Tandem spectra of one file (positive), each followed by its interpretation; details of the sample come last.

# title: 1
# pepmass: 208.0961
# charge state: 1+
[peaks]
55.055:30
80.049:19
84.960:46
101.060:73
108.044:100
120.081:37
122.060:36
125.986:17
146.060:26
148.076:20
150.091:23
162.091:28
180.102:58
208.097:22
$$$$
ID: The ion is C11H14NO3+. Estimated probability 0.99. tR 3.4 min.
Assigned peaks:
- m/z 55.055 C4H7+ loss of C7H7NO3
- m/z 80.049 C5H6N+ loss of C6H8O3
- m/z 101.060 C5H9O2+ loss of C6H5NO
- m/z 108.044 C6H6NO+ loss of C5H8O2
- m/z 120.081 C8H10N+ loss of C3H4O3
- m/z 122.060 C7H8NO+ loss of C4H6O2
- m/z 146.060 C9H8NO+ loss of C2H6O2
- m/z 148.076 C9H10NO+ loss of C2H4O2
- m/z 150.091 C9H12NO+ loss of C2H2O2
- m/z 162.091 C10H12NO+ loss of CH2O2
- m/z 180.102 C10H14NO2+ loss of CO
- m/z 208.097 C11H14NO3+ precursor
Chance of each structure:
- 0.06 5-[2-formyl-5-(hydroxymethyl)pyrrol-1-yl]pentanoic acid, O=Cc1ccc(CO)n1CCCCC(=O)O as [M+H-H2O]+ (in silico)
- 0.06 CC(C)C1C(=O)OCc2ccc(C=O)n21 as [M+H]+
- 0.03 CC(CC(=O)O)Cn1c(C=O)ccc1CO as [M+H-H2O]+ (in silico)
- 0.85 something else

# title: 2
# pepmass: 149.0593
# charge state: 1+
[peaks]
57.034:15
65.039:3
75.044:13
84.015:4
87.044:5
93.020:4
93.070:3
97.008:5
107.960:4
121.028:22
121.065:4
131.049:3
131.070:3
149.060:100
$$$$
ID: The ion is C9H9O2+. Possibly formed in the source. Estimated probability 0.95. tR 3.1 min.
Assigned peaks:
- m/z 57.034 C3H5O+ loss of C6H4O
- m/z 65.039 C5H5+ loss of C4H4O2
- m/z 93.070 C7H9+ loss of C2O2
- m/z 121.028 C7H5O2+ loss of C2H4
- m/z 121.065 C8H9O+ loss of CO
- m/z 131.049 C9H7O+ loss of H2O
- m/z 149.060 C9H9O2+ precursor

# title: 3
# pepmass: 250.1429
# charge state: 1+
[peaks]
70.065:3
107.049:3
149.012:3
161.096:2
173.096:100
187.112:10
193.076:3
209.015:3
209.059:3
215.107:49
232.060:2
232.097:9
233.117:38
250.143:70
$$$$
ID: The ion is C14H20NO3+. Estimated probability 1.00. tR 3.1 min.
Assigned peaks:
- m/z 173.096 C12H13O+ loss of C2H7NO2
- m/z 187.112 C13H15O+ loss of CH5NO2
- m/z 215.107 C14H15O2+ loss of H2O + NH3
- m/z 233.117 C14H17O3+ loss of NH3
- m/z 250.143 C14H20NO3+ precursor

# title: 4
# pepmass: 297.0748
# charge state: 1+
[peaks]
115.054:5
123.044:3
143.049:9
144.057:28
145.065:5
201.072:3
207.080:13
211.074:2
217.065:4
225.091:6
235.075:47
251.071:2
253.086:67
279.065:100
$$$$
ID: C17H13O5+; most likely C17H12O5 as [M+H]+. No structure assigned. Estimated probability 0.97. tR 3.1 min.
Assigned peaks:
- m/z 115.054 C9H7+ loss of C8H6O5
- m/z 143.049 C10H7O+ loss of C7H6O4
- m/z 144.057 C10H8O+•
- m/z 145.065 C10H9O+ loss of C7H4O4
- m/z 207.080 C15H11O+ loss of C2H2O4
- m/z 225.091 C15H13O2+ loss of C2O3
- m/z 235.075 C16H11O2+ loss of CH2O3
- m/z 253.086 C16H13O3+ loss of CO2
- m/z 279.065 C17H11O4+ loss of H2O

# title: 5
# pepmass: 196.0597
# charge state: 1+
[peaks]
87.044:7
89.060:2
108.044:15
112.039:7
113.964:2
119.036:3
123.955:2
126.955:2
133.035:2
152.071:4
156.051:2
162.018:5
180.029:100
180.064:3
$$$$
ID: Ion formula probably C9H10NO4+. Estimated probability 0.81. tR 1.6 min.
Assigned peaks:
- m/z 87.044 C4H7O2+ loss of C5H3NO2
- m/z 108.044 C6H6NO+ loss of C3H4O3
- m/z 112.039 C5H6NO2+ loss of C4H4O2
- m/z 180.029 C8H6NO4+ loss of CH4

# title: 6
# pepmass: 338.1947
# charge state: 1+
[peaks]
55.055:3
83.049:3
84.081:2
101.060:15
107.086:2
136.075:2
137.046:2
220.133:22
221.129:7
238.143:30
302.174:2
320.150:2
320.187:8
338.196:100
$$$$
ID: The ion is C18H28NO5+. Estimated probability 0.98. tR 3.4 min.
Assigned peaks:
- m/z 55.055 C4H7+
- m/z 83.049 C5H7O+
- m/z 84.081 C5H10N+
- m/z 101.060 C5H9O2+
- m/z 107.086 C8H11+
- m/z 136.075 C8H10NO+
- m/z 220.133 C13H18NO2+ loss of C5H10O3
- m/z 238.143 C13H20NO3+ loss of C5H8O2
- m/z 302.174 C18H24NO3+ loss of 2 H2O
- m/z 338.196 C18H28NO5+ precursor
Chance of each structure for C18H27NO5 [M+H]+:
- 0.11 Neosarranicine, CC=C(C)C(=O)OC1CCN2CCC(COC(=O)C(=CC)CO)C12
- 0.05 3,6-tigloyloxy-7-hydroxytropane, CC=C(C)C(=O)OC1CC2C(O)C(OC(=O)C(C)=CC)C(C1)N2C
- 0.84 something else

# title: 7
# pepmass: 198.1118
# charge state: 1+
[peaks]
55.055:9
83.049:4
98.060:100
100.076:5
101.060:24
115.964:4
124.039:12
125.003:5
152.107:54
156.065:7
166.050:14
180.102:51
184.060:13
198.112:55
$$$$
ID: The ion is C10H16NO3+. Estimated probability 1.00. tR 2.8 min.
Assigned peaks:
- m/z 55.055 C4H7+ loss of C6H9NO3
- m/z 83.049 C5H7O+ loss of C5H9NO2
- m/z 98.060 C5H8NO+ loss of C5H8O2
- m/z 100.076 C5H10NO+ loss of C5H6O2
- m/z 101.060 C5H9O2+ loss of C5H7NO
- m/z 124.039 C6H6NO2+ loss of C4H10O
- m/z 152.107 C9H14NO+ loss of CH2O2
- m/z 156.065 C7H10NO3+ loss of C3H6
- m/z 180.102 C10H14NO2+ loss of H2O
- m/z 198.112 C10H16NO3+ precursor
Chance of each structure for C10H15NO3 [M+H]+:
- 0.24 5-(pent-4-ynoylamino)pentanoic acid, C#CCCC(=O)NCCCCC(=O)O
- 0.76 something else

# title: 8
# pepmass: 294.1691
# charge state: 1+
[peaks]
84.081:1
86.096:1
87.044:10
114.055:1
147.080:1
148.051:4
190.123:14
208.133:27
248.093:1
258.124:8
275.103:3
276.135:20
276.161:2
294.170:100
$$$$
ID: The ion is best explained as C16H24NO4+. tR 3.0 min.
Assigned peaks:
- m/z 86.096 C5H12N+
- m/z 87.044 C4H7O2+
- m/z 190.123 C12H16NO+ loss of C4H8O3
- m/z 208.133 C12H18NO2+ loss of C4H6O2
- m/z 276.135 C16H20O4+•
- m/z 294.170 C16H24NO4+ precursor

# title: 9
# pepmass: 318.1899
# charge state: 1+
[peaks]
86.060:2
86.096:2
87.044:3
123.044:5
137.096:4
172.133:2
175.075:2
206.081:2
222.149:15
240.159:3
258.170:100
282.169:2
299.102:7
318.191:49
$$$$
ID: C15H28NO6+; most likely C15H27NO6 as [M+H]+. No structure assigned. Estimated probability 0.86. tR 3.1 min.
Assigned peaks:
- m/z 123.044 C7H7O2+ loss of C8H21NO4
- m/z 137.096 C9H13O+ loss of C6H15NO5
- m/z 222.149 C13H20NO2+ loss of C2H8O4
- m/z 258.170 C13H24NO4+ loss of C2H4O2
- m/z 318.191 C15H28NO6+ precursor

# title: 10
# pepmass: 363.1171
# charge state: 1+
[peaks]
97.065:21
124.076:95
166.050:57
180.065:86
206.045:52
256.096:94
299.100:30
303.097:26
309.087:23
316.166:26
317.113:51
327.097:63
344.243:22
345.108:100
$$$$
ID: C17H19N2O7+; most likely C17H18N2O7 as [M+H]+. No structure assigned. Estimated probability 0.82. tR 3.0 min.
Assigned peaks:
- m/z 97.065 C6H9O+
- m/z 124.076 C7H10NO+
- m/z 166.050 C8H8NO3+ loss of C9H11NO4
- m/z 180.065 C9H10NO3+ loss of C8H9NO4
- m/z 206.045 C10H8NO4+ loss of C7H11NO3
- m/z 256.096 C15H14NO3+ loss of C2H5NO4
- m/z 299.100 C13H17NO7+•
- m/z 303.097 C15H15N2O5+ loss of C2H4O2
- m/z 309.087 C17H13N2O4+ loss of 3 H2O
- m/z 317.113 C16H17N2O5+ loss of CH2O2
- m/z 327.097 C17H15N2O5+ loss of 2 H2O
- m/z 345.108 C17H17N2O6+ loss of H2O

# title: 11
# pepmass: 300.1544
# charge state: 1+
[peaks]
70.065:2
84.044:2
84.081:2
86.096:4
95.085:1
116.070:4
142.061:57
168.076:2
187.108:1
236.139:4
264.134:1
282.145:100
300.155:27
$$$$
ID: Ion formula probably C13H22N3O5+. This ion alone may not settle the call. Estimated probability 0.62. tR 2.5 min.
Assigned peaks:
- m/z 86.096 C5H12N+
- m/z 142.061 C5H8N3O2+ loss of C8H14O3
- m/z 282.145 C13H20N3O4+ loss of H2O
- m/z 300.155 C13H22N3O5+ precursor

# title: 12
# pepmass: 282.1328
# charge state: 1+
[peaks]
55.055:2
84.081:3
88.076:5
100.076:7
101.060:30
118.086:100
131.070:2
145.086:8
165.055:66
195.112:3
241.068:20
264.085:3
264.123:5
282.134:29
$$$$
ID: Ion formula probably C14H20NO5+. Estimated probability 0.64. tR 2.6 min.
Assigned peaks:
- m/z 88.076 C4H10NO+ loss of C10H10O4
- m/z 100.076 C5H10NO+ loss of C9H10O4
- m/z 101.060 C5H9O2+ loss of C9H11NO3
- m/z 118.086 C5H12NO2+ loss of C9H8O3
- m/z 145.086 C7H13O3+ loss of C7H7NO2
- m/z 165.055 C9H9O3+ loss of C5H11NO2
- m/z 264.123 C14H18NO4+ loss of H2O
- m/z 282.134 C14H20NO5+ precursor

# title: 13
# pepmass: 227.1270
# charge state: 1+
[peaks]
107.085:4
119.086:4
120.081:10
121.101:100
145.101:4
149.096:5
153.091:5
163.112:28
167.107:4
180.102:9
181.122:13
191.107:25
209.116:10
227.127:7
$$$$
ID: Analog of 2-Methyl-3-methoxy-4-phenylbutyric acid (COC(Cc1ccccc1)C(C)C(=O)O); mass difference +18.0106, +H2O. That gives C12H19O4+. The formula is firmer than the structure. tR 3.3 min.
Assigned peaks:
- m/z 107.085 C8H11+ loss of C4H8O4
- m/z 119.086 C9H11+ loss of C3H8O4
- m/z 121.101 C9H13+ loss of C3H6O4
- m/z 145.101 C11H13+ loss of CH6O4
- m/z 149.096 C10H13O+ loss of C2H6O3
- m/z 163.112 C11H15O+ loss of CH2O2 + H2O
- m/z 167.107 C10H15O2+ loss of C2H4O2
- m/z 181.122 C11H17O2+ loss of CH2O2
- m/z 191.107 C12H15O2+ loss of 2 H2O
- m/z 209.116 C12H17O3+ loss of H2O
- m/z 227.127 C12H19O4+ precursor

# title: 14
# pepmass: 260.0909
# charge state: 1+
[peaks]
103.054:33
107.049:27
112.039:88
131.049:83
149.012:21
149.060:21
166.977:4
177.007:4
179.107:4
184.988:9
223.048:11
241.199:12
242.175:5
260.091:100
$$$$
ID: The ion is C14H14NO4+. Estimated probability 0.98. tR 3.2 min.
Assigned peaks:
- m/z 103.054 C8H7+ loss of C6H7NO4
- m/z 107.049 C7H7O+ loss of C7H7NO3
- m/z 112.039 C5H6NO2+ loss of C9H8O2
- m/z 131.049 C9H7O+ loss of C5H7NO3
- m/z 149.060 C9H9O2+ loss of C5H5NO2
- m/z 260.091 C14H14NO4+ precursor

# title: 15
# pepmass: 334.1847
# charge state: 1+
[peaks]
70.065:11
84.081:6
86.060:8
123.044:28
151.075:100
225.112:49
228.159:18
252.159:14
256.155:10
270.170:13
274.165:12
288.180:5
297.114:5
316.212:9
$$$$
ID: Ion formula probably C15H28NO7+. Estimated probability 0.81. tR 3.0 min.
Assigned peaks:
- m/z 70.065 C4H8N+
- m/z 84.081 C5H10N+
- m/z 86.060 C4H8NO+
- m/z 123.044 C7H7O2+
- m/z 151.075 C9H11O2+ loss of C6H17NO5
- m/z 225.112 C12H17O4+ loss of C3H11NO3
- m/z 228.159 C12H22NO3+ loss of C3H6O4
- m/z 252.159 C14H22NO3+ loss of CH6O4
- m/z 256.155 C13H22NO4+ loss of C2H6O3
- m/z 270.170 C14H24NO4+ loss of CH2O2 + H2O
- m/z 274.165 C13H24NO5+ loss of C2H4O2
- m/z 288.180 C14H26NO5+ loss of CH2O2

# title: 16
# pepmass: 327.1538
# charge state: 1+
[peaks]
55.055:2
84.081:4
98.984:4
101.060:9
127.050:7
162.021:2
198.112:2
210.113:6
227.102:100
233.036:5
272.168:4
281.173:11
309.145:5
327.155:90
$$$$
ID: The ion is C15H23N2O6+. Estimated probability 0.99. tR 2.4 min.
Assigned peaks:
- m/z 84.081 C5H10N+
- m/z 101.060 C5H9O2+
- m/z 127.050 C5H7N2O2+
- m/z 210.113 C11H16NO3+ loss of C4H7NO3
- m/z 227.102 C10H15N2O4+ loss of C5H8O2
- m/z 309.145 C15H21N2O5+ loss of H2O
- m/z 327.155 C15H23N2O6+ precursor

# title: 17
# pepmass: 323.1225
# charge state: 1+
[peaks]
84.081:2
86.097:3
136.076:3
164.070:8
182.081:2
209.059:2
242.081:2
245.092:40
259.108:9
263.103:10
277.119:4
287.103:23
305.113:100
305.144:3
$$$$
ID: C15H19N2O6+; most likely C15H18N2O6 as [M+H]+. No structure assigned. Estimated probability 0.76. tR 3.0 min.
Assigned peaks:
- m/z 164.070 C9H10NO2+ loss of C6H9NO4
- m/z 245.092 C13H13N2O3+ loss of C2H6O3
- m/z 259.108 C14H15N2O3+ loss of CH2O2 + H2O
- m/z 263.103 C13H15N2O4+ loss of C2H4O2
- m/z 277.119 C14H17N2O4+ loss of CH2O2
- m/z 287.103 C15H15N2O4+ loss of 2 H2O
- m/z 305.113 C15H17N2O5+ loss of H2O

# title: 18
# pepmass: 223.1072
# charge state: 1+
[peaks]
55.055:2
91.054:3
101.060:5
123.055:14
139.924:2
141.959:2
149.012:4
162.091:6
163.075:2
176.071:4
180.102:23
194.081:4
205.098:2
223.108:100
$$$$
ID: The ion is C11H15N2O3+. Estimated probability 0.95. tR 2.8 min.
Assigned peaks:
- m/z 55.055 C4H7+ loss of C7H8N2O3
- m/z 91.054 C7H7+ loss of C4H8N2O3
- m/z 101.060 C5H9O2+ loss of C6H6N2O
- m/z 123.055 C6H7N2O+ loss of C5H8O2
- m/z 162.091 C10H12NO+ loss of CH3NO2
- m/z 163.075 C10H11O2+ loss of CH4N2O
- m/z 176.071 C10H10NO2+ loss of CH5NO
- m/z 180.102 C10H14NO2+ loss of HNCO
- m/z 194.081 C10H12NO3+ loss of CH3N
- m/z 223.108 C11H15N2O3+ precursor

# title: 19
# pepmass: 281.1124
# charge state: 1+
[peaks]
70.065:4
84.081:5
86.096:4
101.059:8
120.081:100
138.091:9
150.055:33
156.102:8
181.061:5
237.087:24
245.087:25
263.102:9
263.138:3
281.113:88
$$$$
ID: C13H17N2O5+; most likely C13H16N2O5 as [M+H]+. No structure assigned. Estimated probability 0.80. tR 2.2 min.
Assigned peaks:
- m/z 70.065 C4H8N+
- m/z 84.081 C5H10N+ loss of C8H7NO5
- m/z 101.059 C5H9O2+ loss of C8H8N2O3
- m/z 120.081 C8H10N+ loss of C5H7NO5
- m/z 138.091 C8H12NO+ loss of C5H5NO4
- m/z 150.055 C8H8NO2+ loss of C5H9NO3
- m/z 156.102 C8H14NO2+ loss of C5H3NO3
- m/z 181.061 C8H9N2O3+ loss of C5H8O2
- m/z 237.087 C11H13N2O4+ loss of C2H4O
- m/z 263.102 C13H15N2O4+ loss of H2O
- m/z 281.113 C13H17N2O5+ precursor
Chance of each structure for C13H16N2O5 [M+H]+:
- 0.10 H-phe-asp-oh, NC(Cc1ccccc1)C(=O)NC(CC(=O)O)C(=O)O
- 0.90 something else

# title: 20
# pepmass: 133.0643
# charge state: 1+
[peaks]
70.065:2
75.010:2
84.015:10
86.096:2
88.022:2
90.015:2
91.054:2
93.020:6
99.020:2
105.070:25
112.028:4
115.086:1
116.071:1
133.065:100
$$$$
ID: The ion is C9H9O+. Estimated probability 0.94. tR 3.7 min.
Assigned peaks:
- m/z 91.054 C7H7+ loss of C2H2O
- m/z 105.070 C8H9+ loss of CO
- m/z 133.065 C9H9O+ precursor

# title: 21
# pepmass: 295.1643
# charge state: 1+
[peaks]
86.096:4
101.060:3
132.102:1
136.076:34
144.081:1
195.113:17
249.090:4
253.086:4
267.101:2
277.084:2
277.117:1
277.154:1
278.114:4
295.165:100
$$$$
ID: The ion is C15H23N2O4+. Estimated probability 0.99. tR 2.8 min.
Assigned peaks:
- m/z 86.096 C5H12N+
- m/z 101.060 C5H9O2+ loss of C10H14N2O2
- m/z 132.102 C6H14NO2+ loss of C9H9NO2
- m/z 136.076 C8H10NO+ loss of C7H13NO3
- m/z 195.113 C10H15N2O2+ loss of C5H8O2
- m/z 295.165 C15H23N2O4+ precursor

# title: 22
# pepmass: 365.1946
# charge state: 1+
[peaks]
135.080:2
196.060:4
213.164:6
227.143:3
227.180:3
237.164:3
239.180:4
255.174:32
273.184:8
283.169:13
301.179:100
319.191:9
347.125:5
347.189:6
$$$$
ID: C20H29O6+; most likely C20H28O6 as [M+H]+. No structure assigned. Estimated probability 0.94. tR 3.0 min.
Assigned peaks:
- m/z 213.164 C16H21+ loss of C4H8O6
- m/z 239.180 C18H23+ loss of C2H6O6
- m/z 255.174 C18H23O+ loss of C2H6O5
- m/z 273.184 C18H25O2+ loss of C2H4O4
- m/z 283.169 C19H23O2+ loss of CH6O4
- m/z 301.179 C19H25O3+ loss of CH2O2 + H2O
- m/z 319.191 C19H27O4+ loss of CH2O2
Chance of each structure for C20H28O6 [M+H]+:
- 0.09 C=C1CC23CC1(O)CC(O)C2C1(C)CCCC(C)(C(=O)O)C1C3C(=O)O
- 0.07 Gibberellin A100, C=C1C(O)C23CC1(O)CCC2C1(C)CCCC(C)(C(=O)O)C1C3C(=O)O
- 0.07 C=C1CC2(C=O)CC1(O)CCC2C1(C)CCCC(C)(C(=O)O)C1C(=O)O
- 0.04 Gibberellin A123, C=C1CC23CC1(O)C(O)CC2C1(C)CCCC(C)(C(=O)O)C1C3C(=O)O
- 0.73 something else

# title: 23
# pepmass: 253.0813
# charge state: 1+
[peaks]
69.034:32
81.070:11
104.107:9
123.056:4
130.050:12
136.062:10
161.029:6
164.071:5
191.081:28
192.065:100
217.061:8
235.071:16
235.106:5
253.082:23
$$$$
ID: Ion formula probably C11H13N2O5+. Estimated probability 0.51. tR 2.2 min.
Assigned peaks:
- m/z 69.034 C4H5O+ loss of C7H8N2O4
- m/z 81.070 C6H9+ loss of C5H4N2O5
- m/z 130.050 C5H8NO3+ loss of C6H5NO2
- m/z 164.071 C9H10NO2+ loss of C2H3NO3
- m/z 191.081 C10H11N2O2+ loss of CH2O3
- m/z 192.065 C10H10NO3+ loss of CH3NO2
- m/z 217.061 C11H9N2O3+ loss of 2 H2O
- m/z 235.071 C11H11N2O4+ loss of H2O
- m/z 253.082 C11H13N2O5+ precursor

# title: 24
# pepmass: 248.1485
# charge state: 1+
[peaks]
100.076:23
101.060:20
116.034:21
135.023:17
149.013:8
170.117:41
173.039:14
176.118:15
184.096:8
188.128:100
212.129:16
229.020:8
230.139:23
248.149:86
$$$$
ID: C11H22NO5+; most likely C11H21NO5 as [M+H]+. No structure assigned. Estimated probability 0.97. tR 2.0 min.
Assigned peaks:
- m/z 100.076 C5H10NO+ loss of C6H12O4
- m/z 101.060 C5H9O2+ loss of C6H13NO3
- m/z 116.034 C4H6NO3+ loss of C7H16O2
- m/z 170.117 C9H16NO2+ loss of C2H6O3
- m/z 184.096 C9H14NO3+ loss of C2H8O2
- m/z 188.128 C9H18NO3+ loss of C2H4O2
- m/z 212.129 C11H18NO3+ loss of 2 H2O
- m/z 230.139 C11H20NO4+ loss of H2O
- m/z 248.149 C11H22NO5+ precursor

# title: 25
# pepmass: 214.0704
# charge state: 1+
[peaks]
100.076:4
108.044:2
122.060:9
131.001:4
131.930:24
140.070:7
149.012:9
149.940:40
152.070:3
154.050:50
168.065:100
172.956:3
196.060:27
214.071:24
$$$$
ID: The ion is C9H12NO5+. Estimated probability 0.98. tR 2.3 min.
Assigned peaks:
- m/z 100.076 C5H10NO+ loss of C4H2O4
- m/z 122.060 C7H8NO+ loss of C2H4O4
- m/z 140.070 C7H10NO2+ loss of C2H2O3
- m/z 154.050 C7H8NO3+ loss of C2H4O2
- m/z 168.065 C8H10NO3+ loss of CH2O2
- m/z 196.060 C9H10NO4+ loss of H2O
- m/z 214.071 C9H12NO5+ precursor

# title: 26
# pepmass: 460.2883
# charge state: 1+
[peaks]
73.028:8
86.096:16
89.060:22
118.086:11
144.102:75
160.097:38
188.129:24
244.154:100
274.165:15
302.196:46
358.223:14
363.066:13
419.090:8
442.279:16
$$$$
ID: The ion is C23H42NO8+. Estimated probability 0.94. tR 3.5 min.
Assigned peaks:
- m/z 73.028 C3H5O2+
- m/z 86.096 C5H12N+
- m/z 89.060 C4H9O2+
- m/z 118.086 C5H12NO2+
- m/z 144.102 C7H14NO2+
- m/z 160.097 C7H14NO3+
- m/z 188.129 C9H18NO3+
- m/z 244.154 C12H22NO4+
- m/z 274.165 C13H24NO5+ loss of C10H18O3
- m/z 302.196 C15H28NO5+ loss of C8H14O3
- m/z 358.223 C18H32NO6+ loss of C5H10O2
- m/z 442.279 C23H40NO7+ loss of H2O

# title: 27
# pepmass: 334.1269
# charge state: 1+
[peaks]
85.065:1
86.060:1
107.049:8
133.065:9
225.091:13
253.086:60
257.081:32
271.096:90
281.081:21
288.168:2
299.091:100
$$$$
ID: The ion is C17H20NO6+. Estimated probability 1.00. tR 3.7 min.
Assigned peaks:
- m/z 107.049 C7H7O+
- m/z 133.065 C9H9O+
- m/z 225.091 C15H13O2+ loss of C2H7NO4
- m/z 253.086 C16H13O3+ loss of CH7NO3
- m/z 257.081 C15H13O4+ loss of C2H7NO2
- m/z 271.096 C16H15O4+ loss of CH5NO2
- m/z 281.081 C17H13O4+ loss of 2 H2O + NH3
- m/z 299.091 C17H15O5+ loss of H2O + NH3

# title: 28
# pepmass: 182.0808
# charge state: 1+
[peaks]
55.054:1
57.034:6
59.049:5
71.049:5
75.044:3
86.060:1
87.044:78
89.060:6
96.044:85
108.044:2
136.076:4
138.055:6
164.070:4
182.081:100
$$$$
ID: The ion is C9H12NO3+. Estimated probability 0.98. tR 0.7 min.
Assigned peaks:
- m/z 57.034 C3H5O+ loss of C6H7NO2
- m/z 59.049 C3H7O+ loss of C6H5NO2
- m/z 71.049 C4H7O+ loss of C5H5NO2
- m/z 87.044 C4H7O2+ loss of C5H5NO
- m/z 89.060 C4H9O2+ loss of C5H3NO
- m/z 96.044 C5H6NO+ loss of C4H6O2
- m/z 136.076 C8H10NO+ loss of CH2O2
- m/z 138.055 C7H8NO2+ loss of C2H4O
- m/z 164.070 C9H10NO2+ loss of H2O
- m/z 182.081 C9H12NO3+ precursor

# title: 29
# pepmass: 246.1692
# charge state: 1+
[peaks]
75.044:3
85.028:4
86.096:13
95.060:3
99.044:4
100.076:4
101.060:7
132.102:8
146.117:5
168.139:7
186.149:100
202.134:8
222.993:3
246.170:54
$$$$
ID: The ion is C12H24NO4+. Estimated probability 1.00. tR 2.9 min.
Assigned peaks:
- m/z 85.028 C4H5O2+ loss of C8H19NO2
- m/z 86.096 C5H12N+ loss of C7H12O4
- m/z 99.044 C5H7O2+ loss of C7H17NO2
- m/z 100.076 C5H10NO+ loss of C7H14O3
- m/z 101.060 C5H9O2+ loss of C7H15NO2
- m/z 132.102 C6H14NO2+ loss of C6H10O2
- m/z 146.117 C7H16NO2+ loss of C5H8O2
- m/z 168.139 C10H18NO+ loss of C2H6O3
- m/z 186.149 C10H20NO2+ loss of C2H4O2
- m/z 246.170 C12H24NO4+ precursor

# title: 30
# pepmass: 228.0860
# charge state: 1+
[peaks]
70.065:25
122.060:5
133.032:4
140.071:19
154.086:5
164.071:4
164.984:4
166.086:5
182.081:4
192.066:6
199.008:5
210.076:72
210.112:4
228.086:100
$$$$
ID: The ion is C10H14NO5+. Estimated probability 0.99. tR 2.4 min.
Assigned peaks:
- m/z 70.065 C4H8N+ loss of C6H6O5
- m/z 122.060 C7H8NO+ loss of C3H6O4
- m/z 140.071 C7H10NO2+ loss of C3H4O3
- m/z 154.086 C8H12NO2+ loss of C2H2O3
- m/z 164.071 C9H10NO2+ loss of CH2O2 + H2O
- m/z 166.086 C9H12NO2+ loss of CH2O3
- m/z 182.081 C9H12NO3+ loss of CH2O2
- m/z 192.066 C10H10NO3+ loss of 2 H2O
- m/z 210.076 C10H12NO4+ loss of H2O
- m/z 228.086 C10H14NO5+ precursor

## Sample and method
Organism or sample type: Ovis aries
MS platform: Q Exactive
Material: feces
Extract: 50% methanol
Method: LC-MS/MS, Q Exactive, DDA
Data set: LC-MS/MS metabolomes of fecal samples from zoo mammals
Tags: Feces
Accession: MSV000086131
